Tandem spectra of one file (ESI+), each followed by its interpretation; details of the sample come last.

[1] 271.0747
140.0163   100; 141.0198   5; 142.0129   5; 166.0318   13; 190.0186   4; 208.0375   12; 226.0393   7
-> Likely formula C11H14N2O4S ([M+H]+, ion C11H15N2O4S+). Estimated probability 0.91. tR 0.6 min.
Candidates for C11H14N2O4S [M+H]+, with the chance of each: 3-(Cystein-S-yl)paracetamol, CC(=O)Nc1ccc(O)c(SCC(N)C(=O)O)c1, p=42% | O=C(O)C1COCCN1C(=O)CCc1cscn1, p=6% | O=C(O)C1CN(C(=O)CCc2cscn2)CCO1, p=4% | not listed, p=48%
Peak formulas, by exact mass: 166.0318 = C8H8NOS+ | 142.0129 = C5H4NO4+ | 140.0163 = C6H6NOS+

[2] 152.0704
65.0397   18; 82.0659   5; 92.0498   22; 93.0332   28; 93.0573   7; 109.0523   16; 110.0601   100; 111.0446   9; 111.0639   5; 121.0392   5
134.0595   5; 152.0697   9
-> C8H9NO2, seen as [M+H]+; assigned to Acetaminophen, CC(=O)Nc1ccc(O)cc1. Estimated probability 0.94. tR 0.8 min.
Candidates for C8H9NO2 [M+H]+, with the chance of each: Acetaminophen, CC(=O)Nc1ccc(O)cc1, p=94% | not listed, p=6%
Peak formulas, by exact mass: 152.0697 = precursor | 134.0595 = C8H8NO+ | 111.0446 = C6H7O2+ | 110.0601 = C6H8NO+ | 109.0523 = C6H7NO+• | 93.0332 = C6H5O+ from *c1ccc(O)cc1 | 92.0498 = C6H6N+ | 82.0659 = C5H8N+

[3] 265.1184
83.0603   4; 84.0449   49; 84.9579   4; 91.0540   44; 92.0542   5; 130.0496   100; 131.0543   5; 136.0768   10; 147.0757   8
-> [M+H]+, C13H16N2O4, C(=N)(O)CCC(N=C(O)Cc1ccccc1)C(=O)O, Phenylacetylglutamine [level 2]. Belongs to Organic acids and derivatives / Carboxylic acids and derivatives. tR 2.3 min.
Peak formulas, by exact mass: 147.0757 = C5H11N2O3+ | 130.0496 = C5H8NO3+ from *C(CCC(=N)O)C(=O)O | 91.0540 = C7H7+ benzyl/tropylium | 84.0449 = C4H6NO+ | 83.0603 = C4H7N2+

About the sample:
Organism or sample type: Homo sapiens
Mass spectrometer: maXis
Sample metadata: clinical group: AIDS; method: C18 reverse phase, positive ESI, Bruker maXis Impact HD; material: blood plasma; extract: ethanol-water (9:1)
Dataset: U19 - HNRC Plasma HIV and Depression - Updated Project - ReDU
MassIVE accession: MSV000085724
